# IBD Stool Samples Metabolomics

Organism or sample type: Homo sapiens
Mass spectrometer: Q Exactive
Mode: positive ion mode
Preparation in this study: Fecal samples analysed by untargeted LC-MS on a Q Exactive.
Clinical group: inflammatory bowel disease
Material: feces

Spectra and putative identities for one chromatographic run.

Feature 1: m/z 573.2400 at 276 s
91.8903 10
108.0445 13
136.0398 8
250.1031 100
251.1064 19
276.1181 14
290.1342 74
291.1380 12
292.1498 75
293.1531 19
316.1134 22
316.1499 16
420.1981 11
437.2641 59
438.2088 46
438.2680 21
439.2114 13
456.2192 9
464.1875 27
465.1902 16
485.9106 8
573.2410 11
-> C33H34FN2O6+; most likely C33H33FN2O6 as [M+H]+. No structure assigned. (p = 0.96).
Peak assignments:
- 108.0445 C6H6NO+
- 250.1031 C17H13FN+
- 276.1181 C19H15FN+
- 290.1342 C20H17FN+
- 292.1498 C20H19FN+
- 316.1499 C22H19FN+
- 437.2641 C32H34F+
- 573.2410 C33H34FN2O6+ (precursor)

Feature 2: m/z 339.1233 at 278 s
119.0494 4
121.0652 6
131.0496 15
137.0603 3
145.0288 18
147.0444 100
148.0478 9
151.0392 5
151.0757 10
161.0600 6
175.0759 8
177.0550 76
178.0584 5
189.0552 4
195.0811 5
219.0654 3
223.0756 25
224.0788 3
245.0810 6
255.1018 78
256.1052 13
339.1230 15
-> Level 2: Demethoxycurcumin | C20H18O5 | [M+H]+ | COc1cc(C=CC(=O)CC(=O)C=Cc2ccc(O)cc2)ccc1O Isomers are not excluded. Belongs to Diarylheptanoids.
Peak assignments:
- 119.0494 C8H7O+ (piece *C=Cc1ccc(O)cc1)
- 121.0652 C8H9O+ (piece *C=Cc1ccc(O)cc1)
- 131.0496 C9H7O+
- 137.0603 C8H9O2+
- 145.0288 C9H5O2+
- 147.0444 C9H7O2+ coumaroyl acylium
- 151.0392 C8H7O3+
- 151.0757 C9H11O2+
- 161.0600 C10H9O2+ (piece *CC(=O)C=Cc1ccc(O)cc1)
- 175.0759 C11H11O2+
- 177.0550 C10H9O3+ feruloyl acylium
- 189.0552 C11H9O3+
- 195.0811 C14H11O+
- 219.0654 C12H11O4+ (piece *C(=O)CC(=O)C=Cc1ccc(O)c(OC)c1)
- 223.0756 C15H11O2+
- 245.0810 C14H13O4+ (piece *C=CC(=O)CC(=O)C=Cc1ccc(O)c(OC)c1)
- 255.1018 C16H15O3+
- 339.1230 C20H19O5+ (precursor)

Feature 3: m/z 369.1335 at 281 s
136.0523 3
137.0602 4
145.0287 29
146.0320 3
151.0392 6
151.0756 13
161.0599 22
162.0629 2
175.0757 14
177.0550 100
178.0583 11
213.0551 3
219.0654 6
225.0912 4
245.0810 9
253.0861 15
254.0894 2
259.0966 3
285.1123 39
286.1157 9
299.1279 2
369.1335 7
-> Neutral formula C21H20O6 ([M+H]+); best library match curcumin, SMILES O=C(C=Cc1ccc(O)c(OC)c1)CC(=O)C=Cc1ccc(O)c(OC)c1. Alternative with the same formula: COc1cc(C=CC(=O)C=C(O)C=Cc2ccc(O)c(OC)c2)ccc1O. Class: Phenylpropanoids and polyketides > Diarylheptanoids.
Peak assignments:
- 137.0602 C8H9O2+
- 145.0287 C9H5O2+
- 151.0392 C8H7O3+
- 151.0756 C9H11O2+
- 161.0599 C10H9O2+
- 175.0757 C11H11O2+
- 177.0550 C10H9O3+
- 213.0551 C13H9O3+
- 219.0654 C12H11O4+
- 245.0810 C14H13O4+
- 253.0861 C16H13O3+
- 259.0966 C15H15O4+
- 285.1123 C17H17O4+
- 299.1279 C18H19O4+
- 369.1335 C21H21O6+ (precursor)

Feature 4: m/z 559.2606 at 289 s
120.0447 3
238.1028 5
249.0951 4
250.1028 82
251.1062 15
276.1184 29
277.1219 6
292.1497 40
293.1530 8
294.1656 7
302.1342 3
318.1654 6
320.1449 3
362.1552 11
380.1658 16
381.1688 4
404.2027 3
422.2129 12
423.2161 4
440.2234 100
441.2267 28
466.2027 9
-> C33H36FN2O5+; most likely C33H35FN2O5 as [M+H]+. No structure assigned. Class: Pyrroles. (p = 1.00).
Peak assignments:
- 238.1028 C16H13FN+
- 250.1028 C17H13FN+
- 276.1184 C19H15FN+
- 292.1497 C20H19FN+
- 294.1656 C20H21FN+
- 318.1654 C22H21FN+

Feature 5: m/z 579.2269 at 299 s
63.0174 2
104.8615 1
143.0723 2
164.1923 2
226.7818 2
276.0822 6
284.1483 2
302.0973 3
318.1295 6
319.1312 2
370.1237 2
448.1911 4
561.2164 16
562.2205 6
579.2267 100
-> C33H33FN2NaO5+; most likely C33H33FN2O5 as [M+Na]+. No structure assigned. Class: Pyrroles. Another ion of the same compound would help confirm this. (p = 0.92).
Peak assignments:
- 284.1483 C12H23NNaO5+
- 370.1237 C24H17FNO2+
- 561.2164 C33H31FN2NaO4+
- 579.2267 C33H33FN2NaO5+ (precursor)

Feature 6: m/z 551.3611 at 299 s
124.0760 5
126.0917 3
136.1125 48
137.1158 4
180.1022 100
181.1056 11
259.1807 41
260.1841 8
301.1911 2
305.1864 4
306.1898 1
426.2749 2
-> Unknown.

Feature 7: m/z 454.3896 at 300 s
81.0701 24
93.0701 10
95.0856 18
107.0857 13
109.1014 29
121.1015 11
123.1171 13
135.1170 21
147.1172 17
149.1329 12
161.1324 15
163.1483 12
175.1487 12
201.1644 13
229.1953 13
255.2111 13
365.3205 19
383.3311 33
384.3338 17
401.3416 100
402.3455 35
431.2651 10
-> C27H52NO4+; most likely C27H48O4 as [M+NH4]+. No structure assigned. Class: Steroids and steroid derivatives. (p = 0.97).
Peak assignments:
- 81.0701 C6H9+
- 93.0701 C7H9+
- 95.0856 C7H11+
- 107.0857 C8H11+
- 109.1014 C8H13+
- 121.1015 C9H13+
- 123.1171 C9H15+
- 135.1170 C10H15+
- 147.1172 C11H15+
- 149.1329 C11H17+
- 161.1324 C12H17+
- 163.1483 C12H19+
- 175.1487 C13H19+
- 201.1644 C15H21+
- 229.1953 C17H25+
- 365.3205 C27H41+
- 383.3311 C27H43O+
- 401.3416 C27H45O2+

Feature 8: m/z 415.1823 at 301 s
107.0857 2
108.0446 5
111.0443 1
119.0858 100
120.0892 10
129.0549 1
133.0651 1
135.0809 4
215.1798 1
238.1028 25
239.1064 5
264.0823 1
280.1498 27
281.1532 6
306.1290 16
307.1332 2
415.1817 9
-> C26H24FN2O2+; most likely C26H23FN2O2 as [M+H]+. No structure assigned. (p = 0.94).
Peak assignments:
- 108.0446 C6H6NO+
- 119.0858 C9H11+
- 238.1028 C16H13FN+
- 280.1498 C19H19FN+
- 415.1817 C26H24FN2O2+ (precursor)

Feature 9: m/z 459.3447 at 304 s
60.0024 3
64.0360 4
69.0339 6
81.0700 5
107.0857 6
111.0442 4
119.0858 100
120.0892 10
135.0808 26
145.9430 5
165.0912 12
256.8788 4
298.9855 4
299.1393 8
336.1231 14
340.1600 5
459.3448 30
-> C27H48NaO4+; most likely C27H48O4 as [M+Na]+. No structure assigned. Class: Steroids and steroid derivatives. Another ion of the same compound would help confirm this. (p = 0.91).
Peak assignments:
- 69.0339 C4H5O+
- 81.0700 C6H9+
- 107.0857 C8H11+
- 111.0442 C6H7O2+
- 119.0858 C9H11+
- 135.0808 C9H11O+
- 165.0912 C10H13O2+
- 459.3448 C27H48NaO4+ (precursor)

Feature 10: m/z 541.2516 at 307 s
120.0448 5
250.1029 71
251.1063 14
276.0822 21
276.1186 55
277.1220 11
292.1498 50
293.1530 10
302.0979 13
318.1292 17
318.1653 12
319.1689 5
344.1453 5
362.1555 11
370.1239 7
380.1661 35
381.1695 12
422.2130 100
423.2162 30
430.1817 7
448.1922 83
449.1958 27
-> The ion is C33H34FN2O4+. Class: Pyrroles. (p = 1.00).
Peak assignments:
- 120.0448 C7H6NO+
- 250.1029 C17H13FN+
- 276.1186 C19H15FN+
- 292.1498 C20H19FN+
- 318.1653 C22H21FN+
- 370.1239 C24H17FNO2+

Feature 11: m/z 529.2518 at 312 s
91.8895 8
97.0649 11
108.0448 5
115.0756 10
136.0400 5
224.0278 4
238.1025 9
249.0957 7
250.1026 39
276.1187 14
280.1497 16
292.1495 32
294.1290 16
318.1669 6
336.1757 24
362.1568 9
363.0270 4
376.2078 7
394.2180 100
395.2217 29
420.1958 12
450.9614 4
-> C32H34FN2O4+; most likely C32H33FN2O4 as [M+H]+. No structure assigned. Class: Pyrroles. (p = 0.88).
Peak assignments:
- 97.0649 C6H9O+
- 115.0756 C6H11O2+
- 238.1025 C16H13FN+
- 250.1026 C17H13FN+
- 276.1187 C19H15FN+
- 280.1497 C19H19FN+
- 292.1495 C20H19FN+
- 318.1669 C22H21FN+
- 362.1568 C23H21FNO2+
- 420.1958 C29H26NO2+
Candidates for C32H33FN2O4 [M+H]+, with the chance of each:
- CC(=O)CC(O)CCn1c(-c2ccc(F)cc2)c(-c2ccccc2)c(C(=O)Nc2ccccc2O)c1C(C)C (in silico) (15%)
- CC(=O)CC(O)CCn1c(-c2ccc(F)cc2)c(-c2ccccc2)c(C(=O)Nc2ccc(O)cc2)c1C(C)C (in silico) (6%)
- none of these (79%)

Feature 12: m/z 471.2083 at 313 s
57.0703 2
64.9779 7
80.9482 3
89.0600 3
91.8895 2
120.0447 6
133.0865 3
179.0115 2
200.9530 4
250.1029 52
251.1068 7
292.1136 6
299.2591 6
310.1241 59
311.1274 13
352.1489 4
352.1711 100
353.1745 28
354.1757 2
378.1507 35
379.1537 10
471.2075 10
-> C29H28FN2O3+; most likely C29H27FN2O3 as [M+H]+. No structure assigned. Class: Pyrroles. (p = 0.98).
Peak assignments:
- 120.0447 C7H6NO+
- 250.1029 C17H13FN+
- 471.2075 C29H28FN2O3+ (precursor)
Candidates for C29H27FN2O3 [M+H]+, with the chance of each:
- CC(C)c1c(C(=O)Nc2ccccc2)c(-c2ccccc2)c(-c2ccc(F)cc2)n1CCC(=O)O (in silico) (19%)
- none of these (81%)

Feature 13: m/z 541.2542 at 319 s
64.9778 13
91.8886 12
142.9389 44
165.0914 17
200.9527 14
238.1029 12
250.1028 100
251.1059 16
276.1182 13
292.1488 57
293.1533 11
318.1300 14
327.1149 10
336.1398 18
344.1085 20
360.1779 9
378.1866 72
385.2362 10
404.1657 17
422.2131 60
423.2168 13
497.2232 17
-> No confident match or formula.

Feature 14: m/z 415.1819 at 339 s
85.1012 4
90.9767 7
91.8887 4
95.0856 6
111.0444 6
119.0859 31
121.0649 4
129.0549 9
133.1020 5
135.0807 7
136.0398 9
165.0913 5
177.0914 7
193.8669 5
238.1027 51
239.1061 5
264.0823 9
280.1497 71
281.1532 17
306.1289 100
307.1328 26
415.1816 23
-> C26H24FN2O2+; most likely C26H23FN2O2 as [M+H]+. No structure assigned. (p = 0.91).
Peak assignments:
- 85.1012 C6H13+
- 95.0856 C7H11+
- 111.0444 C6H7O2+
- 119.0859 C9H11+
- 121.0649 C8H9O+
- 135.0807 C9H11O+
- 136.0398 C7H6NO2+
- 165.0913 C10H13O2+
- 177.0914 C11H13O2+
- 238.1027 C16H13FN+
- 264.0823 C17H11FNO+
- 280.1497 C19H19FN+
- 415.1816 C26H24FN2O2+ (precursor)

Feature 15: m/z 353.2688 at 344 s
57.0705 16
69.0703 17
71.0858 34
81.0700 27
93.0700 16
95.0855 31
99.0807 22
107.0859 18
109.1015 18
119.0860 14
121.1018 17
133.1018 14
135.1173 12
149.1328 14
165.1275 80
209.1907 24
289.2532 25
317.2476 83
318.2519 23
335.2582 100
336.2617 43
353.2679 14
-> C21H37O4+; most likely C21H36O4 as [M+H]+. No structure assigned. (p = 0.91).
Peak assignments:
- 57.0705 C4H9+
- 69.0703 C5H9+
- 71.0858 C5H11+
- 81.0700 C6H9+
- 93.0700 C7H9+
- 95.0855 C7H11+
- 99.0807 C6H11O+
- 107.0859 C8H11+
- 109.1015 C8H13+
- 119.0860 C9H11+
- 121.1018 C9H13+
- 133.1018 C10H13+
- 135.1173 C10H15+
- 149.1328 C11H17+
- 165.1275 C11H17O+
- 209.1907 C14H25O+
- 289.2532 C20H33O+
- 317.2476 C21H33O2+
- 335.2582 C21H35O3+
- 353.2679 C21H37O4+ (precursor)

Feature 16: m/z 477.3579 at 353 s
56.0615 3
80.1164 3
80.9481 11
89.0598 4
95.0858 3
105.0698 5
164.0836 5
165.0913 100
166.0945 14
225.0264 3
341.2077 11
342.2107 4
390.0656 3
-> C29H49O5+; most likely C29H48O5 as [M+H]+. No structure assigned. Class: Prenol lipids. (p = 0.94).
Peak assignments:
- 105.0698 C8H9+
- 165.0913 C10H13O2+
Candidates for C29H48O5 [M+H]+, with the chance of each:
- Cc1c(C)c2c(c(C)c1O)CCC(C)(CCCC(C)CCCC(C)(O)CCCC(C)C(=O)O)O2 (in silico) (15%)
- CC1=C(C)C(=O)C(CCC(C)(O)CCCC(C)CCCC(C)CCCC(C)C(=O)O)=C(C)C1=O (7%)
- none of these (78%)

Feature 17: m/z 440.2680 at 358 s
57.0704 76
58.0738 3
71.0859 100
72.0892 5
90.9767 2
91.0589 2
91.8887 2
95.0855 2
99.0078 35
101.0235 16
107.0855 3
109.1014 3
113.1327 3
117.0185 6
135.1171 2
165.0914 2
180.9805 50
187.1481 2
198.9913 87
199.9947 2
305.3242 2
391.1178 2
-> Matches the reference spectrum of Docusate. Formula C20H38O7S, ion [M+NH4]+, structure CCCCC(CC)COC(=O)CC(C(=O)OCC(CC)CCCC)S(=O)(=O)O. Isomers are not excluded. Compound class: Lipids and lipid-like molecules / Fatty Acyls.
Peak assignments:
- 57.0704 C4H9+ (piece *CCCC)
- 71.0859 C5H11+
- 99.0078 C4H3O3+
- 101.0235 C4H5O3+
- 117.0185 C4H5O4+
- 180.9805 C4H5O6S+
- 198.9913 C4H7O7S+

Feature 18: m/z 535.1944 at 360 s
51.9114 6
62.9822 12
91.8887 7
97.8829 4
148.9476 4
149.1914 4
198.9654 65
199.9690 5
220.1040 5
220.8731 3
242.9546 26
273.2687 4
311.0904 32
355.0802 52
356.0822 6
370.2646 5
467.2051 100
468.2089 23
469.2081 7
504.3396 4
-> No annotation.

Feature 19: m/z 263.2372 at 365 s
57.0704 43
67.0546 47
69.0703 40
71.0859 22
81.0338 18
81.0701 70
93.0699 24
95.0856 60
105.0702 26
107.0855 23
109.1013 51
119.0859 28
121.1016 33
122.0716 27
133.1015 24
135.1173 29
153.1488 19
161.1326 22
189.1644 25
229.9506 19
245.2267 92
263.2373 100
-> The ion is C18H31O+. (p = 1.00).
Peak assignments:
- 57.0704 C4H9+
- 67.0546 C5H7+
- 69.0703 C5H9+
- 71.0859 C5H11+
- 81.0338 C5H5O+
- 81.0701 C6H9+
- 93.0699 C7H9+
- 95.0856 C7H11+
- 105.0702 C8H9+
- 107.0855 C8H11+
- 109.1013 C8H13+
- 119.0859 C9H11+
- 121.1016 C9H13+
- 133.1015 C10H13+
- 135.1173 C10H15+
- 161.1326 C12H17+
- 189.1644 C14H21+
- 245.2267 C18H29+
- 263.2373 C18H31O+ (precursor)

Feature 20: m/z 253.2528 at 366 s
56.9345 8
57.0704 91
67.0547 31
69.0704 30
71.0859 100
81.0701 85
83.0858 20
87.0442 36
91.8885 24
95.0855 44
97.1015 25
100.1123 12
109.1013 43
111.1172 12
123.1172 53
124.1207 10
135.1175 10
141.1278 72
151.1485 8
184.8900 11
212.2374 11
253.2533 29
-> The ion is C17H33O+. Class: Fatty Acyls. (p = 1.00).
Peak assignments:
- 57.0704 C4H9+
- 67.0547 C5H7+
- 69.0704 C5H9+
- 71.0859 C5H11+
- 81.0701 C6H9+
- 83.0858 C6H11+
- 95.0855 C7H11+
- 97.1015 C7H13+
- 109.1013 C8H13+
- 111.1172 C8H15+
- 123.1172 C9H15+
- 135.1175 C10H15+
- 141.1278 C9H17O+
- 151.1485 C11H19+
- 253.2533 C17H33O+ (precursor)

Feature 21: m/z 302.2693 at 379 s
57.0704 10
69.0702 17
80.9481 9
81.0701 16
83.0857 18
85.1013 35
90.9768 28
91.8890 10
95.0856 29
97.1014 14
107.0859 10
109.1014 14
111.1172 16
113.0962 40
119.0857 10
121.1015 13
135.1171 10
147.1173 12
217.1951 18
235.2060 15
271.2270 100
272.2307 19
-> C17H36NO3+; most likely C17H32O3 as [M+NH4]+. No structure assigned. (p = 0.96).
Peak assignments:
- 57.0704 C4H9+
- 69.0702 C5H9+
- 81.0701 C6H9+
- 83.0857 C6H11+
- 85.1013 C6H13+
- 95.0856 C7H11+
- 97.1014 C7H13+
- 107.0859 C8H11+
- 109.1014 C8H13+
- 111.1172 C8H15+
- 113.0962 C7H13O+
- 119.0857 C9H11+
- 121.1015 C9H13+
- 135.1171 C10H15+
- 147.1173 C11H15+
- 217.1951 C16H25+
- 235.2060 C16H27O+
- 271.2270 C16H31O3+
Candidates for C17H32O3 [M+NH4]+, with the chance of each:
- methyl 10-oxohexadecanoate, CCCCCCC(=O)CCCCCCCCC(=O)OC (in silico) (11%)
- none of these (89%)
